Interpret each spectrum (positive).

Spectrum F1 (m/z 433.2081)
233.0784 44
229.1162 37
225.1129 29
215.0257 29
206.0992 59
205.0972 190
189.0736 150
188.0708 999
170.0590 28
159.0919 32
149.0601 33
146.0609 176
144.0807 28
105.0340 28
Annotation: C21H29N4O6+; most likely C21H28N4O6 as [M+H]+. No structure assigned. Estimated probability 0.97. tR 58 s.
Assigned peaks: 205.0972 = C11H13N2O2+; 188.0708 = C11H10NO2+

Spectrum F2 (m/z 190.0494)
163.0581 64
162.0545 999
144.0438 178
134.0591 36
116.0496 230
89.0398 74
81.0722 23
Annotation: C10H7NO3, seen as [M+H]+. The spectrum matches Kynurenic acid, O=C(O)c1cc(=O)c2ccccc2[nH]1 (MSI level 2). A positional isomer or stereoisomer could give the same spectrum. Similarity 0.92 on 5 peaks. tR 77 s.
Assigned peaks: 162.0545 = C9H8NO2+ (CO lost); 144.0438 = C9H6NO+ (CH2O2 lost); 134.0591 = C8H8NO+ (C2O2 lost); 116.0496 = C8H6N+ (C2H2O3 lost)

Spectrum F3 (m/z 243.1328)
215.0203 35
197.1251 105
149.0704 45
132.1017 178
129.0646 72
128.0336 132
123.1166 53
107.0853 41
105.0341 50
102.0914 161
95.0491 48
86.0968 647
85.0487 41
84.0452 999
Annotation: The ion is C11H19N2O4+. Estimated probability 1.00. tR 142 s.
Assigned peaks: 149.0704 = C8H9N2O+ (C3H10O3 lost); 132.1017 = C6H14NO2+; 128.0336 = C5H6NO3+; 123.1166 = C9H15+; 107.0853 = C8H11+; 105.0341 = C7H5O+; 102.0914 = C5H12NO+; 95.0491 = C6H7O+; 86.0968 = C5H12N+; 84.0452 = C4H6NO+

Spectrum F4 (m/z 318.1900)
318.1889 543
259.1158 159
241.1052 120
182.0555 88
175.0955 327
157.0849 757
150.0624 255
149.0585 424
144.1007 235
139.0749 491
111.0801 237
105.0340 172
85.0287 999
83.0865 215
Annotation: Level 3: CAR 8:1;O2 | C15H27NO6 | [M+H]+. The places of the oxygens and of any double bond are not determined. tR 154 s.
Assigned peaks: 318.1889 = C15H28NO6+ precursor; 175.0955 = C8H15O4+; 157.0849 = C8H13O3+; 149.0585 = C9H9O2+; 144.1007 = C7H14NO2+; 139.0749 = C8H11O2+; 111.0801 = C7H11O+; 105.0340 = C7H5O+; 85.0287 = C4H5O2+

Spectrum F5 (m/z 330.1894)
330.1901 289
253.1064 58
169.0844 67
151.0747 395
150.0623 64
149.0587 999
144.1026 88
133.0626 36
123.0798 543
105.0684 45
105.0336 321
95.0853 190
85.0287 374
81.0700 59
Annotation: The ion is C16H28NO6+. Class: Fatty Acyls. Estimated probability 0.91. tR 164 s.
Assigned peaks: 330.1901 = C16H28NO6+ precursor; 253.1064 = C13H17O5+ (C3H11NO lost); 151.0747 = C9H11O2+; 149.0587 = C9H9O2+; 144.1026 = C7H14NO2+; 123.0798 = C8H11O+; 105.0336 = C7H5O+; 95.0853 = C7H11+; 85.0287 = C4H5O2+; 81.0700 = C6H9+

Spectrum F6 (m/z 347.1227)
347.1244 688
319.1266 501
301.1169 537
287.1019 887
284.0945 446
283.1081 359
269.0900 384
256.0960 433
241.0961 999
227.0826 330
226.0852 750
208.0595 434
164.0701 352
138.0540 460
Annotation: C17H19N2O6+; most likely C17H18N2O6 as [M+H]+. No structure assigned. Estimated probability 0.79. tR 168 s.
Assigned peaks: 347.1244 = C17H19N2O6+ precursor; 301.1169 = C16H17N2O4+ (CH2O2 lost); 287.1019 = C15H15N2O4+ (C2H4O2 lost); 283.1081 = C16H15N2O3+ (CH2O2 + H2O lost); 269.0900 = C12H15NO6+•; 256.0960 = C15H14NO3+ (C2H5NO3 lost); 241.0961 = C14H13N2O2+; 226.0852 = C14H12NO2+; 208.0595 = C10H10NO4+; 164.0701 = C9H10NO2+; 138.0540 = C7H8NO2+

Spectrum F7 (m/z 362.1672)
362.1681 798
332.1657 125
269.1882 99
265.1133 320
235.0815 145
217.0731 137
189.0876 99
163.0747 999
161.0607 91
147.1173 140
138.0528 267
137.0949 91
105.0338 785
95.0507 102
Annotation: The ion is C16H25N3NaO5+. Another ion of the same compound would help confirm this. Estimated probability 0.90. tR 185 s.
Assigned peaks: 362.1681 = C16H25N3NaO5+ precursor; 235.0815 = C10H14NNaO4+•; 163.0747 = C10H11O2+; 147.1173 = C11H15+; 138.0528 = C5H9NNaO2+; 105.0338 = C7H5O+

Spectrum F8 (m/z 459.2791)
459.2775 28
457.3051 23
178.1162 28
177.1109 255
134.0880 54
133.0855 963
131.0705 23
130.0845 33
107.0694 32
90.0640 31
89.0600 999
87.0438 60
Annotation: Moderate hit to decaethylene glycol, OCCOCCOCCOCCOCCOCCOCCOCCOCCOCCO; C20H42O11 as [M+H]+. The formula is firmer than the structure. tR 187 s.
Assigned peaks: 459.2775 = C20H43O11+ precursor; 177.1109 = C8H17O4+; 133.0855 = C6H13O3+; 131.0705 = C6H11O3+; 107.0694 = C4H11O3+; 89.0600 = C4H9O2+; 87.0438 = C4H7O2+

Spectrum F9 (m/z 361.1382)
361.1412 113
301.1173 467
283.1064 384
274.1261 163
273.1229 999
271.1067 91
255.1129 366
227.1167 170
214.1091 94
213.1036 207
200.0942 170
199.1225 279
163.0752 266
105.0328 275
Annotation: C18H21N2O6+; most likely C18H20N2O6 as [M+H]+. No structure assigned. Estimated probability 0.84. tR 190 s.
Assigned peaks: 361.1412 = C18H21N2O6+ precursor; 301.1173 = C16H17N2O4+ (C2H4O2 lost); 283.1064 = C16H15N2O3+ (C2H6O3 lost); 273.1229 = C15H17N2O3+ (C3H4O3 lost); 271.1067 = C15H15N2O3+ (C3H6O3 lost); 255.1129 = C15H15N2O2+; 227.1167 = C14H15N2O+; 200.0942 = C12H12N2O+•; 199.1225 = C13H15N2+; 163.0752 = C10H11O2+; 105.0328 = C7H5O+

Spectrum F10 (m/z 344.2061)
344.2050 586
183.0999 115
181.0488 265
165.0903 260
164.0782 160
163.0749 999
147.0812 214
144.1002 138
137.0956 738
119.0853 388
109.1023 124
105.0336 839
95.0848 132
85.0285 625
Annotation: CAR 10:2;O2, C17H29NO6, [M+H]+; acylcarnitine by its class-specific fragments. Only the carbons, unsaturation and extra oxygens of the chain are known. tR 194 s.
Assigned peaks: 344.2050 = C17H30NO6+ precursor; 181.0488 = C9H9O4+; 165.0903 = C10H13O2+; 163.0749 = C10H11O2+; 137.0956 = C9H13O+; 119.0853 = C9H11+; 105.0336 = C7H5O+; 95.0848 = C7H11+; 85.0285 = C4H5O2+

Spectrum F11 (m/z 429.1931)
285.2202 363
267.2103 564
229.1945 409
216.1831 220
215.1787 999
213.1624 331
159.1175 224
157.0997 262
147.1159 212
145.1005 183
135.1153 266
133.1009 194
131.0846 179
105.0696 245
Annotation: C21H33O7S+; most likely C21H32O7S as [M+H]+. No structure assigned. Estimated probability 0.92. tR 241 s.
Assigned peaks: 285.2202 = C20H29O+; 267.2103 = C20H27+; 229.1945 = C17H25+; 215.1787 = C16H23+; 213.1624 = C16H21+; 159.1175 = C12H15+; 147.1159 = C11H15+; 145.1005 = C11H13+; 133.1009 = C10H13+; 131.0846 = C10H11+; 105.0696 = C8H9+

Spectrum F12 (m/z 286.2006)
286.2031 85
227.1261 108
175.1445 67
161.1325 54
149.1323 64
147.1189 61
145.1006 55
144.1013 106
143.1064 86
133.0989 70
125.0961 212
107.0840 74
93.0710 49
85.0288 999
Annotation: CAR 8:1, C15H27NO4, [M+H]+; acylcarnitine by its class-specific fragments. Double-bond position and branching are not determined. tR 243 s.
Assigned peaks: 286.2031 = C15H28NO4+ precursor; 161.1325 = C12H17+; 149.1323 = C11H17+; 145.1006 = C11H13+; 144.1013 = C7H14NO2+; 143.1064 = C8H15O2+; 125.0961 = C8H13O+; 85.0288 = C4H5O2+

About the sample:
Sample origin: Homo sapiens
MS platform: maXis
Preparation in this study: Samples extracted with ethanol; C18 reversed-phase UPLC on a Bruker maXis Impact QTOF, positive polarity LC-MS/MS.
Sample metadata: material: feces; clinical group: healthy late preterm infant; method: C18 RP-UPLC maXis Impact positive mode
